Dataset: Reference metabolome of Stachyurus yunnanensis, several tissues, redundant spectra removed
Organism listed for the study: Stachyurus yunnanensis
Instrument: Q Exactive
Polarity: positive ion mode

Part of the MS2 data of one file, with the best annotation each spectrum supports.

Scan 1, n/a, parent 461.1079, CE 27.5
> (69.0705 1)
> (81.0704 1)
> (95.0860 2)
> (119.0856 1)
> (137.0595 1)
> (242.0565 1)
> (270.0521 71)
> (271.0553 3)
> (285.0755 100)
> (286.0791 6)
Composition C22H21O11+; not identified further.
Peak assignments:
285.0755 = C16H13O5+ (loss of C6H8O6)
270.0521 = C15H10O5+•

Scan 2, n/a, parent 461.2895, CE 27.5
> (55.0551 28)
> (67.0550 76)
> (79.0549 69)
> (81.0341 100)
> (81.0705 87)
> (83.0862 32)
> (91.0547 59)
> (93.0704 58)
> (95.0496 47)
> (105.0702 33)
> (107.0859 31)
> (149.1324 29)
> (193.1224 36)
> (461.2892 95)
Composition C27H41O6+; not identified further.
Peak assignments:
461.2892 = precursor
193.1224 = C12H17O2+
149.1324 = C11H17+
107.0859 = C8H11+
105.0702 = C8H9+
95.0496 = C6H7O+
93.0704 = C7H9+
91.0547 = C7H7+
83.0862 = C6H11+
81.0705 = C6H9+
81.0341 = C5H5O+
79.0549 = C6H7+
67.0550 = C5H7+
55.0551 = C4H7+

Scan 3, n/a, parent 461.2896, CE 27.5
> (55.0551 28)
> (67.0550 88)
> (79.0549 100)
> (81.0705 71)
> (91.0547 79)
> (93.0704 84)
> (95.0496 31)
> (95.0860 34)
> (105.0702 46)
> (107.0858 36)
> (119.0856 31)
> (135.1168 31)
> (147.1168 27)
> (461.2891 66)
Composition C27H41O6+; not identified further.
Peak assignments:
461.2891 = precursor
147.1168 = C11H15+
135.1168 = C10H15+
119.0856 = C9H11+
107.0858 = C8H11+
105.0702 = C8H9+
95.0860 = C7H11+
95.0496 = C6H7O+
93.0704 = C7H9+
91.0547 = C7H7+
81.0705 = C6H9+
79.0549 = C6H7+
67.0550 = C5H7+
55.0551 = C4H7+

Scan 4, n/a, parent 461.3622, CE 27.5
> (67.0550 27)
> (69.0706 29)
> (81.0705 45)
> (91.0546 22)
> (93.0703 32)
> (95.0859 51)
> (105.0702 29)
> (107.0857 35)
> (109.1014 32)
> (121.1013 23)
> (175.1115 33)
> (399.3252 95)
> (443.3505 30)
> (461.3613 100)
Composition C29H49O4+; not identified further. Class: Steroids and steroid derivatives.
Peak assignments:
461.3613 = precursor
399.3252 = C27H43O2+ (loss of C2H6O2)
175.1115 = C12H15O+
121.1013 = C9H13+
109.1014 = C8H13+
107.0857 = C8H11+
105.0702 = C8H9+
95.0859 = C7H11+
93.0703 = C7H9+
91.0546 = C7H7+
81.0705 = C6H9+
69.0706 = C5H9+
67.0550 = C5H7+

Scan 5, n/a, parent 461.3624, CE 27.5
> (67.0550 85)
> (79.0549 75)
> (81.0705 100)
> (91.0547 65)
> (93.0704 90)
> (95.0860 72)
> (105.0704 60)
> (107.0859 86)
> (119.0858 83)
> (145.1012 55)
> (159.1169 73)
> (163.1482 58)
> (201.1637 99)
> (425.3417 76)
Composition C29H49O4+; not identified further.
Peak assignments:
425.3417 = C29H45O2+ (loss of 2 H2O)
201.1637 = C15H21+
163.1482 = C12H19+
159.1169 = C12H15+
145.1012 = C11H13+
119.0858 = C9H11+
107.0859 = C8H11+
105.0704 = C8H9+
95.0860 = C7H11+
93.0704 = C7H9+
91.0547 = C7H7+
81.0705 = C6H9+
79.0549 = C6H7+
67.0550 = C5H7+

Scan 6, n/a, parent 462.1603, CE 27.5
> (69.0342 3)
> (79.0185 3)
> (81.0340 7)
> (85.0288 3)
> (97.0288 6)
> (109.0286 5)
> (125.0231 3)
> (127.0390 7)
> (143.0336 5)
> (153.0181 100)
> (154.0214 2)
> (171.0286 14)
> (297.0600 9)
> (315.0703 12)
Ion C19H28NO12+, likely [M+NH4]+ of C19H24O12; structure open. Class: Benzene and substituted derivatives.
Possible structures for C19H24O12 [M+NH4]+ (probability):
CC1CC(OC2OC(COC(=O)c3cc(O)c(O)c(O)c3)C(O)C(O)C2O)CC(=O)O1 (in silico): 12%
something else: 88%
Peak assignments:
315.0703 = C13H15O9+ (loss of C6H13NO3)
297.0600 = C13H13O8+ (loss of C6H15NO4)
171.0286 = C7H7O5+
153.0181 = C7H5O4+
143.0336 = C6H7O4+
127.0390 = C6H7O3+
109.0286 = C6H5O2+
97.0288 = C5H5O2+
81.0340 = C5H5O+

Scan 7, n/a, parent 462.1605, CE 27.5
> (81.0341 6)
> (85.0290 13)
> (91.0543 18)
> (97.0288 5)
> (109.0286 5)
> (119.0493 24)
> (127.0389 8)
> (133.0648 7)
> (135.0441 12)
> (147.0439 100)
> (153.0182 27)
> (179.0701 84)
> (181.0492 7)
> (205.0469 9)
Ion C19H28NO12+, likely [M+NH4]+ of C19H24O12; structure open.
Peak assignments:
181.0492 = C9H9O4+
179.0701 = C10H11O3+
153.0182 = C7H5O4+
147.0439 = C9H7O2+
135.0441 = C8H7O2+
133.0648 = C9H9O+
127.0389 = C6H7O3+
119.0493 = C8H7O+
109.0286 = C6H5O2+
97.0288 = C5H5O2+
91.0543 = C7H7+
85.0290 = C4H5O2+
81.0341 = C5H5O+

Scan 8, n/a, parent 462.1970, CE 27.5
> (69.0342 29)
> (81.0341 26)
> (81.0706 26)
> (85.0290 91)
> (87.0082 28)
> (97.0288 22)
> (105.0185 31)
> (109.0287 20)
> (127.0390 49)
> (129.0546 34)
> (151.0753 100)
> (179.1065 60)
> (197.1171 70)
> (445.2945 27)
Ion C20H32NO11+, likely [M+NH4]+ of C20H28O11; structure open.
Peak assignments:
197.1171 = C11H17O3+
179.1065 = C11H15O2+
151.0753 = C9H11O2+
129.0546 = C6H9O3+
127.0390 = C6H7O3+
109.0287 = C6H5O2+
105.0185 = C3H5O4+
97.0288 = C5H5O2+
87.0082 = C3H3O3+
85.0290 = C4H5O2+
81.0706 = C6H9+
81.0341 = C5H5O+
69.0342 = C4H5O+

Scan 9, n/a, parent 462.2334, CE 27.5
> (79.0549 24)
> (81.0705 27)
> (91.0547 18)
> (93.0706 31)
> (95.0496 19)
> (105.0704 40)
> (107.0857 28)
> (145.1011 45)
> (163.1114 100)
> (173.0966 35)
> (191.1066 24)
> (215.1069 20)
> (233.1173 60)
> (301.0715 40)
Ion C21H36NO10+, likely [M+NH4]+ of C21H32O10; structure open.
Peak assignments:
233.1173 = C14H17O3+
215.1069 = C14H15O2+
191.1066 = C12H15O2+
173.0966 = C12H13O+
163.1114 = C11H15O+
145.1011 = C11H13+
107.0857 = C8H11+
105.0704 = C8H9+
95.0496 = C6H7O+
93.0706 = C7H9+
91.0547 = C7H7+
81.0705 = C6H9+
79.0549 = C6H7+

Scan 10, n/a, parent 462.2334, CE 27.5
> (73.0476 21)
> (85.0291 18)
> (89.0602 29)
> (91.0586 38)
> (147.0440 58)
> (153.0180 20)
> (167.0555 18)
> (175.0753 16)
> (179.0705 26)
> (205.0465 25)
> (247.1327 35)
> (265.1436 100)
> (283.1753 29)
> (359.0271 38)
Ion C21H36NO10+, likely [M+NH4]+ of C21H32O10; structure open.
Possible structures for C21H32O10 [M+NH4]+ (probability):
dihydrophaseic acid 4-O-glucoside, CC(C=CC1(O)C2(C)COC1(C)CC(OC1OC(CO)C(O)C(O)C1O)C2)=CC(=O)O: 10%
CC1C2(OC3OC(CO)C(O)C(O)C3O)CC34CC(=O)OC3(CC(O)C4C)C1(C)CO2: 4%
something else: 86%
Peak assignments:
283.1753 = C12H27O7+ (loss of C9H9NO3)
265.1436 = C15H21O4+ (loss of C6H15NO6)
247.1327 = C15H19O3+
179.0705 = C10H11O3+
175.0753 = C11H11O2+
167.0555 = C5H11O6+
153.0180 = C7H5O4+
147.0440 = C9H7O2+
89.0602 = C4H9O2+
85.0291 = C4H5O2+

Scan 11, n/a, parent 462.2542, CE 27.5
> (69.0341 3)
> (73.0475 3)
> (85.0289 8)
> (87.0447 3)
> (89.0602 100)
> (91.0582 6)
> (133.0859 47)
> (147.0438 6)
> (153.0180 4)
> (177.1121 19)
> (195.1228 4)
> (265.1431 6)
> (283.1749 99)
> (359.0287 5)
Ion C18H40NO12+, likely [M+NH4]+ of C18H36O12; structure open. Class: Organooxygen compounds.
Possible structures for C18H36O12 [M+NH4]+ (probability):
OCCOCCOCCOCCOCCOCCOC1OC(CO)C(O)C(O)C1O (in silico): 20%
something else: 80%
Peak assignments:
283.1749 = C12H27O7+ (loss of C6H13NO5)
177.1121 = C8H17O4+
153.0180 = C7H5O4+
147.0438 = C9H7O2+
133.0859 = C6H13O3+
89.0602 = C4H9O2+
85.0289 = C4H5O2+

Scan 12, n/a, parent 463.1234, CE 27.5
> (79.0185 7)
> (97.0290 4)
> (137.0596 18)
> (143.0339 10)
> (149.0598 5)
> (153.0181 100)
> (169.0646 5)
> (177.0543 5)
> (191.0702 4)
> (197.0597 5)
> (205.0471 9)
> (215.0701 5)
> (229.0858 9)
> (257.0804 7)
Composition C22H23O11+; not identified further.
Peak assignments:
257.0804 = C15H13O4+
229.0858 = C14H13O3+
215.0701 = C13H11O3+
197.0597 = C13H9O2+
177.0543 = C10H9O3+
169.0646 = C12H9O+
153.0181 = C7H5O4+
149.0598 = C9H9O2+
143.0339 = C6H7O4+
137.0596 = C8H9O2+
79.0185 = C5H3O+
